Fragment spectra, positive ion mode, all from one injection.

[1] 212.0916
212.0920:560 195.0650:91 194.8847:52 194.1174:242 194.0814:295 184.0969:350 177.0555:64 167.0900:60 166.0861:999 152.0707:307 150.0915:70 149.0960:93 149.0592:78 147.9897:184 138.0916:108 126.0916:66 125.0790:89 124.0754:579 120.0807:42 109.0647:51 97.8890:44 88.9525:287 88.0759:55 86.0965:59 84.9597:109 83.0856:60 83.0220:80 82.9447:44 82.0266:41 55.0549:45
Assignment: Ion formula C10H14NO4+; adduct and structure open. Estimated probability 0.99. RT 181 s.
Peak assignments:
- 55.0549 C4H7+ loss of C6H7NO4
- 83.0856 C6H11+ loss of C4H3NO4
- 88.0759 C4H10NO+ loss of C6H4O3
- 109.0647 C7H9O+ loss of C3H5NO3
- 120.0807 C8H10N+ loss of C2H4O4
- 124.0754 C7H10NO+ loss of C3H4O3
- 126.0916 C7H12NO+ loss of C3H2O3
- 138.0916 C8H12NO+ loss of C2H2O3
- 149.0592 C9H9O2+ loss of CH5NO2
- 150.0915 C9H12NO+ loss of CH2O3
- 152.0707 C8H10NO2+ loss of C2H4O2
- 166.0861 C9H12NO2+ loss of CH2O2
- 177.0555 C10H9O3+ loss of H2O + NH3
- 184.0969 C9H14NO3+ loss of CO
- 194.0814 C10H12NO3+ loss of H2O
- 195.0650 C10H11O4+ loss of NH3
- 212.0920 C10H14NO4+ precursor

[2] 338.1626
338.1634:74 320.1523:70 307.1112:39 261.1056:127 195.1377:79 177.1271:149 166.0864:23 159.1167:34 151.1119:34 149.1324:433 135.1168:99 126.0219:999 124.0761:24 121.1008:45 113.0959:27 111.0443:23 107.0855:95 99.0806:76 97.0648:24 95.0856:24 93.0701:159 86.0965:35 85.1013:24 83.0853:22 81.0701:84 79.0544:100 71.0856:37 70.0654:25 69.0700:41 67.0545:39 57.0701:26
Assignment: Ion C14H28NO6S+, likely [M+H]+ of C14H27NO6S; structure open. Estimated probability 0.75. RT 183 s.
Peak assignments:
- 69.0700 C5H9+
- 79.0544 C6H7+
- 81.0701 C6H9+
- 93.0701 C7H9+
- 99.0806 C6H11O+
- 107.0855 C8H11+
- 121.1008 C9H13+
- 126.0219 C2H8NO3S+
- 135.1168 C10H15+
- 149.1324 C11H17+ loss of C3H11NO6S
- 177.1271 C12H17O+ loss of C2H11NO5S
- 195.1377 C12H19O2+ loss of C2H9NO4S
- 320.1523 C14H26NO5S+ loss of H2O
- 338.1634 C14H28NO6S+ precursor

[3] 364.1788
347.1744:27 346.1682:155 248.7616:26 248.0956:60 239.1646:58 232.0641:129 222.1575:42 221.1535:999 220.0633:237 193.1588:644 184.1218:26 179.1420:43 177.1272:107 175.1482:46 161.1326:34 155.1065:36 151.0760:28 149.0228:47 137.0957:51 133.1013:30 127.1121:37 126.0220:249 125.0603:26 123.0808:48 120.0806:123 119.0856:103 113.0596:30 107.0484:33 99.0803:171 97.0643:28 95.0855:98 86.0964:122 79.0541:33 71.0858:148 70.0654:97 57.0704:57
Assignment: Ion C16H30NO6S+, likely [M+H]+ of C16H29NO6S; structure open. Class: Fatty Acyls. Estimated probability 0.91. RT 186 s.
Peak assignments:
- 57.0704 C4H9+
- 70.0654 C4H8N+
- 71.0858 C5H11+
- 86.0964 C5H12N+
- 95.0855 C7H11+
- 99.0803 C6H11O+
- 119.0856 C9H11+
- 120.0806 C8H10N+
- 123.0808 C8H11O+
- 126.0220 C2H8NO3S+
- 137.0957 C9H13O+
- 149.0228 C8H5O3+
- 175.1482 C13H19+ loss of C3H11NO6S
- 177.1272 C12H17O+ loss of C4H13NO5S
- 193.1588 C13H21O+ loss of C3H9NO5S
- 220.0633 C8H14NO4S+ loss of C8H16O2
- 221.1535 C14H21O2+ loss of C2H9NO4S
- 232.0641 C9H14NO4S+ loss of C7H16O2
- 239.1646 C14H23O3+ loss of C2H7NO3S
- 248.0956 C10H18NO4S+ loss of C6H12O2
- 346.1682 C16H28NO5S+ loss of H2O
Possible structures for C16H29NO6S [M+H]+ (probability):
- CCCCCC(=O)CCC(=O)CCCCC(=O)NCCS(=O)(=O)O (in silico) (15%)
- CCCCCC(=O)CCCC(=O)CCCC(=O)NCCS(=O)(=O)O (in silico) (3%)
- not listed (82%)

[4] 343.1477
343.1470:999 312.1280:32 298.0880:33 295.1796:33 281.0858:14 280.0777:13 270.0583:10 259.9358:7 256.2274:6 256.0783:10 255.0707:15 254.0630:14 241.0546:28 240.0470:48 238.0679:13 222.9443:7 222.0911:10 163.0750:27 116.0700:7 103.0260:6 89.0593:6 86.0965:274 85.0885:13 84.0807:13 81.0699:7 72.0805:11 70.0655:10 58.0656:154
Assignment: Ion C19H23N2O2S+, likely [M+H]+ of C19H22N2O2S; structure open. Estimated probability 0.92. RT 187 s.
Peak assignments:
- 58.0656 C3H8N+
- 72.0805 C4H10N+
- 84.0807 C5H10N+
- 86.0965 C5H12N+
- 163.0750 C10H11O2+ loss of C9H12N2S
- 238.0679 C15H12NS+ loss of C4H11NO2
- 240.0470 C14H10NOS+ loss of C5H13NO
- 241.0546 C14H11NOS+•
- 254.0630 C15H12NOS+ loss of C4H11NO
- 295.1796 C19H23N2O+ loss of OS
- 312.1280 C18H20N2OS+•
- 343.1470 C19H23N2O2S+ precursor
Possible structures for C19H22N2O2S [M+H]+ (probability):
- CC(=O)c1ccc2c(c1)N(CCCN(C)C)c1ccccc1S2=O (in silico) (18%)
- not listed (82%)

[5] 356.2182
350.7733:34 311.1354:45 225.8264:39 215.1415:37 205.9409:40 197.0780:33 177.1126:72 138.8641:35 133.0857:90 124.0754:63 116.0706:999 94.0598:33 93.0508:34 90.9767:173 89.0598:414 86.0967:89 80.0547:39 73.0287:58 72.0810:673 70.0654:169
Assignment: Ion C17H30N3O5+, likely [M+H]+ of C17H29N3O5; structure open. Class: Carboxylic acids and derivatives. Estimated probability 0.95. RT 191 s.
Peak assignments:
- 70.0654 C4H8N+
- 72.0810 C4H10N+
- 73.0287 C3H5O2+
- 86.0967 C5H12N+
- 116.0706 C5H10NO2+
- 124.0754 C7H10NO+

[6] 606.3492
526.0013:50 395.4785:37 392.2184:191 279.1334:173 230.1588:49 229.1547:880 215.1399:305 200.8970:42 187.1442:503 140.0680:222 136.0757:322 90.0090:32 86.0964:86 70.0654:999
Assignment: Ion C30H48N5O8+, likely [M+H]+ of C30H47N5O8; structure open. Class: Polypeptides. Estimated probability 0.96. RT 196 s.
Peak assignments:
- 70.0654 C4H8N+
- 86.0964 C5H12N+
- 136.0757 C8H10NO+
- 187.1442 C9H19N2O2+
- 215.1399 C10H19N2O3+
- 229.1547 C11H21N2O3+
- 279.1334 C14H19N2O4+
- 392.2184 C20H30N3O5+

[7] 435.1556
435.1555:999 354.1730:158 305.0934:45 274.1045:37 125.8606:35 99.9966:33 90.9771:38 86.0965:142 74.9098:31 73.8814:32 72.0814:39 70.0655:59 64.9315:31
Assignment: Ion C19H28N2NaO6S+, likely [M+Na]+ of C19H28N2O6S; structure open. Another ion of the same compound would help confirm this. Estimated probability 0.90. RT 196 s.
Peak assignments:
- 70.0655 C4H8N+
- 72.0814 C4H10N+
- 86.0965 C5H12N+
- 274.1045 C13H17NNaO4+ loss of C6H11NO2S
- 305.0934 C13H18N2NaO3S+ loss of C6H10O3
- 354.1730 C18H28NO4S+ loss of CNNaO2
- 435.1555 C19H28N2NaO6S+ precursor

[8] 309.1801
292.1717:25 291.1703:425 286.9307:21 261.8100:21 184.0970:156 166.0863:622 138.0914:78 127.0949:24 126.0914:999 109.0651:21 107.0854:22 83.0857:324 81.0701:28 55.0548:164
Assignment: C16H25N2O4+ fits the precursor and fragments; [M+H]+ of C16H24N2O4. Structure not assigned. RT 198 s.
Peak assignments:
- 55.0548 C4H7+
- 83.0857 C6H11+
- 126.0914 C7H12NO+ loss of C9H13NO3
- 138.0914 C8H12NO+ loss of C8H13NO3
- 166.0863 C9H12NO2+ loss of C7H13NO2
- 184.0970 C9H14NO3+ loss of C7H11NO
- 291.1703 C16H23N2O3+ loss of H2O

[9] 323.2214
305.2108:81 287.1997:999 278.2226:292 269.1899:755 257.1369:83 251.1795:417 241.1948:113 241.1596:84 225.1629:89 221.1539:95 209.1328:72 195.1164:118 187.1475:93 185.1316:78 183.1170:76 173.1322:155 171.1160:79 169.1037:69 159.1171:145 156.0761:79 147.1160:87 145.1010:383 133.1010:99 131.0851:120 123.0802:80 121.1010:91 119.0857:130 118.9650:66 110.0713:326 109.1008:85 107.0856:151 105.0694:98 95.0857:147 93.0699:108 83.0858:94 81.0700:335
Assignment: Ion formula C19H31O4+; adduct and structure open. Estimated probability 1.00. RT 198 s.
Peak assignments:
- 81.0700 C6H9+
- 83.0858 C6H11+
- 93.0699 C7H9+
- 95.0857 C7H11+
- 105.0694 C8H9+
- 107.0856 C8H11+
- 109.1008 C8H13+
- 119.0857 C9H11+
- 121.1010 C9H13+
- 123.0802 C8H11O+
- 131.0851 C10H11+ loss of C9H20O4
- 133.1010 C10H13+ loss of C9H18O4
- 145.1010 C11H13+ loss of C8H18O4
- 147.1160 C11H15+ loss of C8H16O4
- 159.1171 C12H15+ loss of C7H16O4
- 171.1160 C13H15+ loss of C6H16O4
- 173.1322 C13H17+ loss of C6H14O4
- 187.1475 C14H19+ loss of C5H12O4
- 209.1328 C16H17+ loss of C3H14O4
- 221.1539 C14H21O2+ loss of C5H10O2
- 225.1629 C17H21+ loss of C2H10O4
- 241.1596 C17H21O+ loss of C2H10O3
- 241.1948 C18H25+ loss of CH6O4
- 251.1795 C19H23+ loss of H8O4
- 269.1899 C19H25O+ loss of 3 H2O
- 287.1997 C19H27O2+ loss of 2 H2O
- 305.2108 C19H29O3+ loss of H2O

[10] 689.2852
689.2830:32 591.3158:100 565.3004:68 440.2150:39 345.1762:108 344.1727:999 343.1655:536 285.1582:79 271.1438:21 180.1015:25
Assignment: Unknown. RT 201 s.

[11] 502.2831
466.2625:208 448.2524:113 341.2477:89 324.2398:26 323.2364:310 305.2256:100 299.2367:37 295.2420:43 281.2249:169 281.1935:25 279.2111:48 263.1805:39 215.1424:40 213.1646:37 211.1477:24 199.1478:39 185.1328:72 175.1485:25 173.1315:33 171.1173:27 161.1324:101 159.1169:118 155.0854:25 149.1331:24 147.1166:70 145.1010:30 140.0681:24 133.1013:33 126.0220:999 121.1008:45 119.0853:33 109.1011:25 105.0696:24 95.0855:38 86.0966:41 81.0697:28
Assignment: Ion C25H44NO7S+, likely [M+H]+ of C25H43NO7S; structure open. Class: Steroids and steroid derivatives. Estimated probability 0.96. RT 205 s.
Peak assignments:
- 86.0966 C5H12N+
- 121.1008 C9H13+
- 126.0220 C2H8NO3S+
- 147.1166 C11H15+
- 159.1169 C12H15+
- 161.1324 C12H17+
- 185.1328 C14H17+
- 295.2420 C22H31+
- 305.2256 C23H29+ loss of C2H15NO7S
- 323.2364 C23H31O+ loss of C2H13NO6S
- 341.2477 C23H33O2+ loss of C2H11NO5S
- 448.2524 C25H38NO4S+ loss of 3 H2O
- 466.2625 C25H40NO5S+ loss of 2 H2O
Possible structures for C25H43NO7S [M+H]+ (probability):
- CC(CC(=O)NCCS(=O)(=O)O)C1CCC2C3C(O)C(O)C4CC(O)CCC4(C)C3CCC12C (in silico) (13%)
- CC(CC(=O)NCCS(=O)(=O)O)C1CCC2C3C(O)CC4CC(O)CCC4(C)C3CC(O)C12C (6%)
- CC12CCC(O)CC1CC(O)C1C2CCC2(C)C(C(CO)CC(=O)NCCS(=O)(=O)O)CCC12 (in silico) (3%)
- not listed (78%)

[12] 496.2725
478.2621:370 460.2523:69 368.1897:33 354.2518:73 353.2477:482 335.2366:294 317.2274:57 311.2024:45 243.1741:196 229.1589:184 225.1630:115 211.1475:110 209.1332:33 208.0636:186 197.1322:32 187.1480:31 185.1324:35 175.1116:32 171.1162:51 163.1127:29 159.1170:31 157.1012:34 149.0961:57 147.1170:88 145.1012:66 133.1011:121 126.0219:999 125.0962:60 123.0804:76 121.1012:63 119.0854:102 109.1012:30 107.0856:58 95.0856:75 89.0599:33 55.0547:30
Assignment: Ion formula C26H42NO6S+; adduct and structure open. Class: Steroids and steroid derivatives. Estimated probability 1.00. RT 214 s.
Peak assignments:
- 95.0856 C7H11+
- 107.0856 C8H11+
- 119.0854 C9H11+
- 121.1012 C9H13+
- 123.0804 C8H11O+
- 125.0962 C8H13O+
- 126.0219 C2H8NO3S+
- 133.1011 C10H13+
- 145.1012 C11H13+
- 147.1170 C11H15+
- 149.0961 C10H13O+
- 171.1162 C13H15+
- 208.0636 C7H14NO4S+
- 211.1475 C16H19+
- 225.1630 C17H21+
- 229.1589 C16H21O+
- 243.1741 C17H23O+
- 317.2274 C24H29+ loss of C2H13NO6S
- 335.2366 C24H31O+ loss of C2H11NO5S
- 353.2477 C24H33O2+ loss of C2H9NO4S
- 460.2523 C26H38NO4S+ loss of 2 H2O
- 478.2621 C26H40NO5S+ loss of H2O

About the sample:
Sample origin: Mus musculus
MS platform: Q Exactive
Preparation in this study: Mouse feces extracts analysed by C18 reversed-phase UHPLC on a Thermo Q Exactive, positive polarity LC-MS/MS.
Material: feces
Medium: high-fat diet
Study: SEED - Fpr1
